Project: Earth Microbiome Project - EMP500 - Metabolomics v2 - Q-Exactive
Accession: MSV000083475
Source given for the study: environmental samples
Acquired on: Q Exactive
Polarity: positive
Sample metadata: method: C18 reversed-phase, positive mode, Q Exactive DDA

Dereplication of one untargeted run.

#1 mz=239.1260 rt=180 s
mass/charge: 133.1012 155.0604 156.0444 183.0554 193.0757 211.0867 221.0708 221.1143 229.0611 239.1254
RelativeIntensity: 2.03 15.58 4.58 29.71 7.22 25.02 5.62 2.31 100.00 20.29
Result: No annotation.

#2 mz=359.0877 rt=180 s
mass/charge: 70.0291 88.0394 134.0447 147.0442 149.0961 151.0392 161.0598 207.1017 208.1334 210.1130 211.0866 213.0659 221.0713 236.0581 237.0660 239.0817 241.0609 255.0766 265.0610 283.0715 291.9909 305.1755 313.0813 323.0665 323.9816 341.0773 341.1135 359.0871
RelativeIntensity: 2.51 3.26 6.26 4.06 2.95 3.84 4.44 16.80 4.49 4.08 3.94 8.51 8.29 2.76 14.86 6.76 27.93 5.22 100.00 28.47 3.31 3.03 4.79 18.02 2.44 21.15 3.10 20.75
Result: C17H15N2O7+; most likely C17H14N2O7 as [M+H]+. No structure assigned. Confidence 0.92.
Structure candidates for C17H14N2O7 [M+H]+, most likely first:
- O=C(O)COC(=O)CC(O)c1nc(C(=O)O)cc2c1[nH]c1ccccc12 (in silico), p=0.19
- something else, p=0.81
Peaks:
- 134.0447: C4H8NO4+
- 147.0442: C9H7O2+
- 161.0598: C10H9O2+
- 213.0659: C12H9N2O2+
- 221.0713: C14H9N2O+
- 237.0660: C14H9N2O2+
- 239.0817: C14H11N2O2+
- 241.0609: C13H9N2O3+
- 255.0766: C14H11N2O3+
- 265.0610: C15H9N2O3+ (loss of C2H6O4)
- 283.0715: C15H11N2O4+ (loss of C2H4O3)
- 313.0813: C16H13N2O5+ (loss of CH2O2)
- 323.0665: C17H11N2O5+ (loss of 2 H2O)
- 341.0773: C17H13N2O6+ (loss of H2O)
- 359.0871: C17H15N2O7+ (precursor)

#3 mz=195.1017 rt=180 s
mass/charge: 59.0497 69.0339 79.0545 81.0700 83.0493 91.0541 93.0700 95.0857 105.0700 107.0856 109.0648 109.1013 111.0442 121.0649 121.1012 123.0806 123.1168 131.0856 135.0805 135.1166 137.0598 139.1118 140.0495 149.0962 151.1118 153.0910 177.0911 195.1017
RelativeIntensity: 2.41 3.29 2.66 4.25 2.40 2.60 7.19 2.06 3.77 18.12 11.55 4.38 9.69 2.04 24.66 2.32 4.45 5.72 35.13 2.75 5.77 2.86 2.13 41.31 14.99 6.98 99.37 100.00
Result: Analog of Terrecyclic Acid (C=C1C(=O)CC2C3CCC(C(=O)O)C12CC3(C)C); mass difference -54.0470, -C4H6. Likely C11H14O3, observed as [M+H]+. The scaffold is a hypothesis.
Peaks:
- 69.0339: C4H5O+
- 79.0545: C6H7+
- 81.0700: C6H9+
- 91.0541: C7H7+
- 93.0700: C7H9+
- 95.0857: C7H11+
- 105.0700: C8H9+ (loss of C3H6O3)
- 107.0856: C8H11+ (loss of C3H4O3)
- 109.0648: C7H9O+ (loss of C4H6O2)
- 111.0442: C6H7O2+ (loss of C5H8O)
- 121.0649: C8H9O+ (loss of C3H6O2)
- 123.0806: C8H11O+ (loss of C3H4O2)
- 131.0856: C10H11+ (loss of CH2O2 + H2O)
- 135.0805: C9H11O+ (loss of C2H4O2)
- 149.0962: C10H13O+ (loss of CH2O2)
- 153.0910: C9H13O2+ (loss of C2H2O)
- 177.0911: C11H13O2+ (loss of H2O)
- 195.1017: C11H15O3+ (precursor)

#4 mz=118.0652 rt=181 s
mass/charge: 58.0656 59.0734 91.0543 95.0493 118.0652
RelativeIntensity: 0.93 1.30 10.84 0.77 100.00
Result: The ion is C8H8N+. Confidence 1.00.
Peaks:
- 91.0543: C7H7+ (loss of HCN)
- 118.0652: C8H8N+ (precursor)

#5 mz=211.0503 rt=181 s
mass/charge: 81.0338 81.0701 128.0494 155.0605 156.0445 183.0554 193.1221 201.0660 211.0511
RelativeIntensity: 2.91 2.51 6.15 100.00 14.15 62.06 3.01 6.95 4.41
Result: The ion is C12H7N2O2+. Confidence 0.98.
Structure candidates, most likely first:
- Phanquinone, O=C1C(=O)c2ncccc2-c2cccnc21 as [M+H]+, p=0.13
- phenazine-1,2,6-triol, Oc1ccc2nc3c(O)cccc3nc2c1O as [M+H-H2O]+, p=0.05
- 1-hydroxy-9H-pyrido[3,4-b]indole-3-carboxylic acid, O=C(O)c1cc2c([nH]c3ccccc32)c(O)n1 as [M+H-H2O]+, p=0.03
- something else, p=0.79
Peaks:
- 128.0494: C9H6N+ (loss of C3HNO2)
- 155.0605: C10H7N2+ (loss of C2O2)
- 156.0445: C10H6NO+ (loss of C2HNO)
- 183.0554: C11H7N2O+ (loss of CO)
- 211.0511: C12H7N2O2+ (precursor)

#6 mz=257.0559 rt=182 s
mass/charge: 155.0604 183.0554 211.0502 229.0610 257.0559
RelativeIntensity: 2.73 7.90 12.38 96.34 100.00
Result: C13H9N2O4+; most likely C13H8N2O4 as [M+H]+. No structure assigned. Confidence 0.96.
Structure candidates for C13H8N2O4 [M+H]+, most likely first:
- 9H-pyrido[3,4-b]indole-1,3-dicarboxylic acid, O=C(O)c1cc2c([nH]c3ccccc32)c(C(=O)O)n1 (in silico), p=0.12
- Phenacein, O=C(O)c1cc(=O)cc2[nH]c3c(O)cccc3nc1-2, p=0.10
- something else, p=0.78
Peaks:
- 183.0554: C11H7N2O+ (loss of C2H2O3)
- 211.0502: C12H7N2O2+ (loss of CH2O2)
- 229.0610: C12H9N2O3+ (loss of CO)
- 257.0559: C13H9N2O4+ (precursor)

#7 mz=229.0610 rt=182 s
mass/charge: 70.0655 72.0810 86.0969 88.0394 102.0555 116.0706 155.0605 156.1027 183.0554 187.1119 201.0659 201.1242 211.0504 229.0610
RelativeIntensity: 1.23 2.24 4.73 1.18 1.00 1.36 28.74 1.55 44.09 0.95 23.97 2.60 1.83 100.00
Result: The ion is C12H9N2O3+. Confidence 1.00.
Peaks:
- 155.0605: C10H7N2+ (loss of C2H2O3)
- 183.0554: C11H7N2O+ (loss of CH2O2)
- 201.0659: C11H9N2O2+ (loss of CO)
- 211.0504: C12H7N2O2+ (loss of H2O)
- 229.0610: C12H9N2O3+ (precursor)

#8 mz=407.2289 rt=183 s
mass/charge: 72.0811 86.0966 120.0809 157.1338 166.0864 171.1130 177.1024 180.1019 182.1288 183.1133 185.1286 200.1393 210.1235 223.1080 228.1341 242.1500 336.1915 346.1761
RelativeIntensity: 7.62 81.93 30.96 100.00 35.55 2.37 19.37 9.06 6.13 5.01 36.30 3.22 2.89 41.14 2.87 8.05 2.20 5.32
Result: C20H31N4O5+; most likely C20H30N4O5 as [M+H]+. No structure assigned. Likely class: Polypeptides. Confidence 1.00.
Structure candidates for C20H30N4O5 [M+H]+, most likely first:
- CC(C)CC(NC(=O)C(C)N)C(=O)NCC(=O)NC(Cc1ccccc1)C(=O)O (in silico), p=0.15
- something else, p=0.85
Peaks:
- 72.0811: C4H10N+
- 86.0966: C5H12N+
- 120.0809: C8H10N+
- 157.1338: C8H17N2O+
- 166.0864: C9H12NO2+
- 177.1024: C10H13N2O+
- 180.1019: C10H14NO2+
- 182.1288: C9H16N3O+
- 183.1133: C9H15N2O2+
- 185.1286: C9H17N2O2+
- 223.1080: C11H15N2O3+
- 242.1500: C11H20N3O3+
- 346.1761: C18H24N3O4+ (loss of C2H7NO)

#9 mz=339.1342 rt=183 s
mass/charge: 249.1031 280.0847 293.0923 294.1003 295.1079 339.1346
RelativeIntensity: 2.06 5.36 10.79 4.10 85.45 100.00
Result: C19H19N2O4+; most likely C19H18N2O4 as [M+H]+. No structure assigned. Confidence 0.81.
Structure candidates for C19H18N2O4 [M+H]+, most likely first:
- Alamarine, COc1cc2c(cc1O)-c1cc3c(C(C)O)cncc3c(=O)n1CC2, p=0.17
- COc1ccc(NC2=C(NCCO)C(=O)c3ccccc3C2=O)cc1, p=0.08
- something else, p=0.75
Peaks:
- 293.0923: C17H13N2O3+ (loss of C2H6O)
- 295.1079: C17H15N2O3+ (loss of C2H4O)
- 339.1346: C19H19N2O4+ (precursor)

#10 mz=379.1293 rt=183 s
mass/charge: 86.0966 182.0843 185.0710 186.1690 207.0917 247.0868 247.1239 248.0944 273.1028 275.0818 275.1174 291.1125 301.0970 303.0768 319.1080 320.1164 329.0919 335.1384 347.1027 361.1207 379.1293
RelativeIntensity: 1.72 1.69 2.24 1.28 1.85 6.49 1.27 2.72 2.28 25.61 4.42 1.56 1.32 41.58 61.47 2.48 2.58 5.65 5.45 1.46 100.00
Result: The ion is C21H19N2O5+. Confidence 0.97.
Peaks:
- 247.0868: C16H11N2O+
- 275.0818: C17H11N2O2+
- 275.1174: C18H15N2O+
- 303.0768: C18H11N2O3+ (loss of C3H8O2)
- 319.1080: C19H15N2O3+ (loss of C2H4O2)
- 329.0919: C20H13N2O3+ (loss of CH6O2)
- 335.1384: C20H19N2O3+ (loss of CO2)
- 347.1027: C20H15N2O4+ (loss of CH4O)
- 379.1293: C21H19N2O5+ (precursor)

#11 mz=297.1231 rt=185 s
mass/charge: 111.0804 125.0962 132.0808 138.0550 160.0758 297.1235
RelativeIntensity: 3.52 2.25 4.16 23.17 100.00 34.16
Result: The ion is C17H17N2O3+. Confidence 0.98.
Peaks:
- 132.0808: C9H10N+
- 138.0550: C7H8NO2+
- 160.0758: C10H10NO+
- 297.1235: C17H17N2O3+ (precursor)

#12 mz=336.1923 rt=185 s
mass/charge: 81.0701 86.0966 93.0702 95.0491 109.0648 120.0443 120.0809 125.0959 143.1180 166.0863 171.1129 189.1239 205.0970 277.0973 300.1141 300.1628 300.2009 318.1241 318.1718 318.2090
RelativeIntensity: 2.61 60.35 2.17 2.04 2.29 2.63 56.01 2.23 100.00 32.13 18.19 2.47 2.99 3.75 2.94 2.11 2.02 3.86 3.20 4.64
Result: C17H26N3O4+; most likely C17H25N3O4 as [M+H]+. No structure assigned. Confidence 0.97.
Structure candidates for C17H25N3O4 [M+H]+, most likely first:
- Gly-Leu-Phe, CC(C)CC(NC(=O)CN)C(=O)NC(Cc1ccccc1)C(=O)O, p=0.20
- Leu-Gly-Phe, CC(C)CC(N)C(=O)NCC(=O)NC(Cc1ccccc1)C(=O)O, p=0.05
- Val-Ala-Phe, CC(NC(=O)C(N)C(C)C)C(=O)NC(Cc1ccccc1)C(=O)O, p=0.04
- something else, p=0.71
Peaks:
- 86.0966: C5H12N+
- 120.0809: C8H10N+
- 143.1180: C7H15N2O+
- 166.0863: C9H12NO2+
- 171.1129: C8H15N2O2+

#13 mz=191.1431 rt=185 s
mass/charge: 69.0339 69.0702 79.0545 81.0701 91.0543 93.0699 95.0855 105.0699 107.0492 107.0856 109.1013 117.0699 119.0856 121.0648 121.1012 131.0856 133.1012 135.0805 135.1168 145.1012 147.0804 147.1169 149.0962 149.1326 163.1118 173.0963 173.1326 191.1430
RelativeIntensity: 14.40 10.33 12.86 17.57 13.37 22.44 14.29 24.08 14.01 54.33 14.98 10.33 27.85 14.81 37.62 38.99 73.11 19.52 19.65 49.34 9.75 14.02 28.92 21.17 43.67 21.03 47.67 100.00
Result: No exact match. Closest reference: Dihydrojasmonic Acid, CCCCCC1C(=O)CCC1CC(=O)O ([M+H-2H2O]+ 177.1274), shifted by +14.0157 (+CH2). Ion formula C13H19O+. Probably one more CH2 (methylated form or homolog); the site is not known. Treat the relationship as a lead only.
Peaks:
- 69.0339: C4H5O+
- 69.0702: C5H9+
- 79.0545: C6H7+
- 81.0701: C6H9+
- 91.0543: C7H7+
- 93.0699: C7H9+ (loss of C6H10O)
- 95.0855: C7H11+ (loss of C6H8O)
- 105.0699: C8H9+ (loss of C5H10O)
- 107.0492: C7H7O+ (loss of C6H12)
- 107.0856: C8H11+ (loss of C5H8O)
- 109.1013: C8H13+ (loss of C5H6O)
- 117.0699: C9H9+ (loss of C4H10O)
- 119.0856: C9H11+ (loss of C4H8O)
- 121.0648: C8H9O+ (loss of C5H10)
- 131.0856: C10H11+ (loss of C3H8O)
- 135.0805: C9H11O+ (loss of C4H8)
- 147.0804: C10H11O+ (loss of C3H8)
- 149.0962: C10H13O+ (loss of C3H6)
- 149.1326: C11H17+ (loss of C2H2O)
- 163.1118: C11H15O+ (loss of C2H4)
- 173.1326: C13H17+ (loss of H2O)
- 191.1430: C13H19O+ (precursor)

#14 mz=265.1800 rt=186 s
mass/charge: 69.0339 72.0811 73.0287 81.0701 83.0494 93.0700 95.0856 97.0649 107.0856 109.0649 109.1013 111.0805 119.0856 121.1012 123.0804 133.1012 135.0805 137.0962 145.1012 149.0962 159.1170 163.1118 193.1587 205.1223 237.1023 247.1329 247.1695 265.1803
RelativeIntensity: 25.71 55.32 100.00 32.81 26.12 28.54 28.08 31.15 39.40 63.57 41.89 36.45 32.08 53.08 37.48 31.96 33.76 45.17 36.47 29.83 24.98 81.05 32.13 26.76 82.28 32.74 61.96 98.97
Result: The ion is C16H25O3+. Confidence 0.98.
Peaks:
- 69.0339: C4H5O+
- 73.0287: C3H5O2+
- 81.0701: C6H9+
- 83.0494: C5H7O+
- 93.0700: C7H9+
- 95.0856: C7H11+
- 97.0649: C6H9O+
- 107.0856: C8H11+
- 109.0649: C7H9O+
- 109.1013: C8H13+
- 111.0805: C7H11O+
- 119.0856: C9H11+
- 123.0804: C8H11O+
- 135.0805: C9H11O+
- 137.0962: C9H13O+
- 149.0962: C10H13O+
- 159.1170: C12H15+
- 163.1118: C11H15O+
- 193.1587: C13H21O+ (loss of C3H4O2)
- 205.1223: C13H17O2+ (loss of C3H8O)
- 247.1695: C16H23O2+ (loss of H2O)
- 265.1803: C16H25O3+ (precursor)

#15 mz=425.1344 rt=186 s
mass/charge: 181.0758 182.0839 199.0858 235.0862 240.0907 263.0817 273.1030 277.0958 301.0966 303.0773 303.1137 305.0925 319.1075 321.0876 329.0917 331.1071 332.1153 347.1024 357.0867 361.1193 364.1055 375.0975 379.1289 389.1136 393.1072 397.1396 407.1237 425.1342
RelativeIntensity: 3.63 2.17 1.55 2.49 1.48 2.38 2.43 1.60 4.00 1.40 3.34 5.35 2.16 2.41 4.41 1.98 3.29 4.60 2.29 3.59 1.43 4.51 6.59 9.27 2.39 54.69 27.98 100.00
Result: C22H21N2O7+; most likely C22H20N2O7 as [M+H]+. No structure assigned. Confidence 0.97.
Peaks:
- 181.0758: C12H9N2+
- 235.0862: C15H11N2O+
- 263.0817: C16H11N2O2+
- 273.1030: C18H13N2O+
- 301.0966: C19H13N2O2+
- 303.1137: C19H15N2O2+
- 305.0925: C18H13N2O3+
- 321.0876: C18H13N2O4+
- 329.0917: C20H13N2O3+ (loss of C2H8O4)
- 347.1024: C20H15N2O4+ (loss of C2H6O3)
- 357.0867: C21H13N2O4+ (loss of CH8O3)
- 361.1193: C21H17N2O4+ (loss of CH2O2 + H2O)
- 375.0975: C21H15N2O5+ (loss of CH6O2)
- 379.1289: C21H19N2O5+ (loss of CH2O2)
- 389.1136: C22H17N2O5+ (loss of 2 H2O)
- 393.1072: C21H17N2O6+ (loss of CH4O)
- 397.1396: C21H21N2O6+ (loss of CO)
- 407.1237: C22H19N2O6+ (loss of H2O)
- 425.1342: C22H21N2O7+ (precursor)

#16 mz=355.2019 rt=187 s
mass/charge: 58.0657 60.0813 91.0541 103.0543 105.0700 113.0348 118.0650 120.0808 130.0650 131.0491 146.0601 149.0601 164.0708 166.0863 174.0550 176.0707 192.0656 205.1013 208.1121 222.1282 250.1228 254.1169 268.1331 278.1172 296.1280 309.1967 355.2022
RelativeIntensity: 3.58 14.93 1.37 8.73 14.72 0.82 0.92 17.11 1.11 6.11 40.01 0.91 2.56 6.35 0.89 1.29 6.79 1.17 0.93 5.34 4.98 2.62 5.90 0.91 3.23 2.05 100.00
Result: The ion is C21H27N2O3+. Likely class: Carboxylic acids and derivatives. Confidence 0.94.
Peaks:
- 58.0657: C3H8N+
- 60.0813: C3H10N+
- 103.0543: C8H7+
- 105.0700: C8H9+
- 120.0808: C8H10N+
- 131.0491: C9H7O+
- 146.0601: C9H8NO+
- 164.0708: C9H10NO2+
- 166.0863: C9H12NO2+
- 192.0656: C10H10NO3+
- 222.1282: C16H16N+
- 250.1228: C17H16NO+
- 254.1169: C16H16NO2+
- 268.1331: C17H18NO2+ (loss of C4H9NO)
- 296.1280: C18H18NO3+ (loss of C3H9N)
- 309.1967: C20H25N2O+ (loss of CH2O2)
- 355.2022: C21H27N2O3+ (precursor)

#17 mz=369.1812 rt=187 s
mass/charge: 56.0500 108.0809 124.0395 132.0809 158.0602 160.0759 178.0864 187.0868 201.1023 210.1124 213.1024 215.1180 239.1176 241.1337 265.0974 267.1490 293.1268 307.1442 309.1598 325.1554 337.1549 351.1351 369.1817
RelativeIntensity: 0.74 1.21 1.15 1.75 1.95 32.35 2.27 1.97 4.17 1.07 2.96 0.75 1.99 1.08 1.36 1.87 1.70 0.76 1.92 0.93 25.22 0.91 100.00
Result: Neutral formula C21H24N2O4 ([M+H]+); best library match Mitraphylline, SMILES COC(=O)C1=COC(C)C2CN3CCC4(C(O)=Nc5ccccc54)C3CC12.
Peaks:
- 56.0500: C3H6N+
- 108.0809: C7H10N+
- 124.0395: C6H6NO2+
- 132.0809: C9H10N+
- 158.0602: C10H8NO+
- 160.0759: C10H10NO+
- 178.0864: C10H12NO2+
- 187.0868: C11H11N2O+
- 201.1023: C12H13N2O+
- 210.1124: C11H16NO3+
- 213.1024: C13H13N2O+
- 215.1180: C13H15N2O+
- 239.1176: C15H15N2O+
- 241.1337: C15H17N2O+
- 265.0974: C16H13N2O2+
- 267.1490: C17H19N2O+
- 309.1598: C19H21N2O2+ (*C1=COC(C)C2CN3CCC4(C(O)=Nc5ccccc54)C3CC12)
- 325.1554: C19H21N2O3+ (loss of C2H4O)
- 337.1549: C20H21N2O3+ (loss of CH4O)
- 369.1817: C21H25N2O4+ (precursor)

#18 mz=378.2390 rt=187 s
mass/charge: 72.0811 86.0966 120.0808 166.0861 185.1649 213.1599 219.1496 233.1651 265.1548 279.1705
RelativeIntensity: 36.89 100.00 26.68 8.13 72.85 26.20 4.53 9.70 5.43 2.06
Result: C20H32N3O4+; most likely C20H31N3O4 as [M+H]+. No structure assigned. Likely class: Polypeptides. Confidence 0.99.
Structure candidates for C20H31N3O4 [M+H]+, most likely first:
- Ile-Val-Phe, CCC(C)C(N)C(=O)NC(C(=O)NC(Cc1ccccc1)C(=O)O)C(C)C, p=0.44
- Leu-Val-Phe, CC(C)CC(N)C(=O)NC(C(=O)NC(Cc1ccccc1)C(=O)O)C(C)C, p=0.04
- Val-Ile-Phe, CCC(C)C(NC(=O)C(N)C(C)C)C(=O)NC(Cc1ccccc1)C(=O)O, p=0.03
- something else, p=0.49
Peaks:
- 72.0811: C4H10N+
- 86.0966: C5H12N+
- 120.0808: C8H10N+
- 166.0861: C9H12NO2+
- 185.1649: C10H21N2O+
- 213.1599: C11H21N2O2+
- 219.1496: C13H19N2O+
- 233.1651: C14H21N2O+
- 265.1548: C14H21N2O3+

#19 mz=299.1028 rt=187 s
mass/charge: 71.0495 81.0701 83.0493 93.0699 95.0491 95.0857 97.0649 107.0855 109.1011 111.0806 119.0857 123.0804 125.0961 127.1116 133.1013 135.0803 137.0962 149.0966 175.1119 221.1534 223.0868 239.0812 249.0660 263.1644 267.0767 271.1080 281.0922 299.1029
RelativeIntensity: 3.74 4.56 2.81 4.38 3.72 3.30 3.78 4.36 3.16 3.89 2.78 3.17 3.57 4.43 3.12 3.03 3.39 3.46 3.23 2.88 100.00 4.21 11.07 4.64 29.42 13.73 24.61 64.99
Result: C16H15N2O4+; most likely C16H14N2O4 as [M+H]+. No structure assigned. Confidence 0.77.
Peaks:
- 81.0701: C6H9+
- 93.0699: C7H9+
- 107.0855: C8H11+
- 223.0868: C14H11N2O+ (loss of C2H4O3)
- 239.0812: C14H11N2O2+ (loss of C2H4O2)
- 249.0660: C15H9N2O2+ (loss of CH6O2)
- 267.0767: C15H11N2O3+ (loss of CH4O)
- 271.1080: C15H15N2O3+ (loss of CO)
- 281.0922: C16H13N2O3+ (loss of H2O)
- 299.1029: C16H15N2O4+ (precursor)

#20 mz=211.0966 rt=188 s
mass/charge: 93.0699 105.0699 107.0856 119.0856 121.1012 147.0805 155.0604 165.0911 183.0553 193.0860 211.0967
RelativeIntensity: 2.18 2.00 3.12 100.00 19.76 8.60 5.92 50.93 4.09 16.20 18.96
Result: C11H15O4+; most likely C11H14O4 as [M+H]+. No structure assigned. Confidence 0.98.
Peaks:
- 119.0856: C9H11+ (loss of C2H4O4)
- 147.0805: C10H11O+ (loss of CH2O2 + H2O)
- 165.0911: C10H13O2+ (loss of CH2O2)
- 193.0860: C11H13O3+ (loss of H2O)
- 211.0967: C11H15O4+ (precursor)

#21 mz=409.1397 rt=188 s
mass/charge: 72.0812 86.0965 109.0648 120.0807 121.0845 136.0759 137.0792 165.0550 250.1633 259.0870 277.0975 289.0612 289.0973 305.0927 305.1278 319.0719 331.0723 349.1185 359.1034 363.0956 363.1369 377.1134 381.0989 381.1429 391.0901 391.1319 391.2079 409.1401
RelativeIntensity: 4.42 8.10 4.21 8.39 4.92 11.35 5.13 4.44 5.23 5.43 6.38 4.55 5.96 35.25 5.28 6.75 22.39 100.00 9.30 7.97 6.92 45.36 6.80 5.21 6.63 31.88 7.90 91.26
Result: The ion is C22H21N2O6+. Confidence 0.98.
Peaks:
- 72.0812: C4H10N+
- 86.0965: C5H12N+
- 109.0648: C7H9O+
- 120.0807: C8H10N+
- 136.0759: C8H10NO+
- 165.0550: C9H9O3+
- 259.0870: C17H11N2O+
- 277.0975: C17H13N2O2+
- 289.0612: C17H9N2O3+
- 289.0973: C18H13N2O2+
- 305.0927: C18H13N2O3+
- 305.1278: C19H17N2O2+
- 319.0719: C18H11N2O4+ (loss of C4H10O2)
- 331.0723: C19H11N2O4+ (loss of C3H10O2)
- 349.1185: C20H17N2O4+ (loss of C2H4O2)
- 359.1034: C21H15N2O4+ (loss of CH6O2)
- 377.1134: C21H17N2O5+ (loss of CH4O)
- 409.1401: C22H21N2O6+ (precursor)

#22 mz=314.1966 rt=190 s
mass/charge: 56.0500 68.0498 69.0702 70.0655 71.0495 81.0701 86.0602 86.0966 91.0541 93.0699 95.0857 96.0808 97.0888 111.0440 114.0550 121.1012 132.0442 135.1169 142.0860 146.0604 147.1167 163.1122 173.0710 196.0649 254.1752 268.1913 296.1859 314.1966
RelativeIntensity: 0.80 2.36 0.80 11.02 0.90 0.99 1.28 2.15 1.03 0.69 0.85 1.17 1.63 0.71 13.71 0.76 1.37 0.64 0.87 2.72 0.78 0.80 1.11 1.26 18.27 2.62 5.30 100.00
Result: The ion is C16H28NO5+. Confidence 0.97.
Peaks:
- 56.0500: C3H6N+
- 68.0498: C4H6N+
- 69.0702: C5H9+
- 70.0655: C4H8N+
- 71.0495: C4H7O+
- 81.0701: C6H9+
- 86.0602: C4H8NO+
- 86.0966: C5H12N+
- 91.0541: C7H7+
- 95.0857: C7H11+
- 96.0808: C6H10N+
- 114.0550: C5H8NO2+
- 132.0442: C8H6NO+
- 142.0860: C7H12NO2+
- 146.0604: C9H8NO+
- 163.1122: C11H15O+
- 254.1752: C14H24NO3+ (loss of C2H4O2)
- 268.1913: C15H26NO3+ (loss of CH2O2)
- 296.1859: C16H26NO4+ (loss of H2O)
- 314.1966: C16H28NO5+ (precursor)
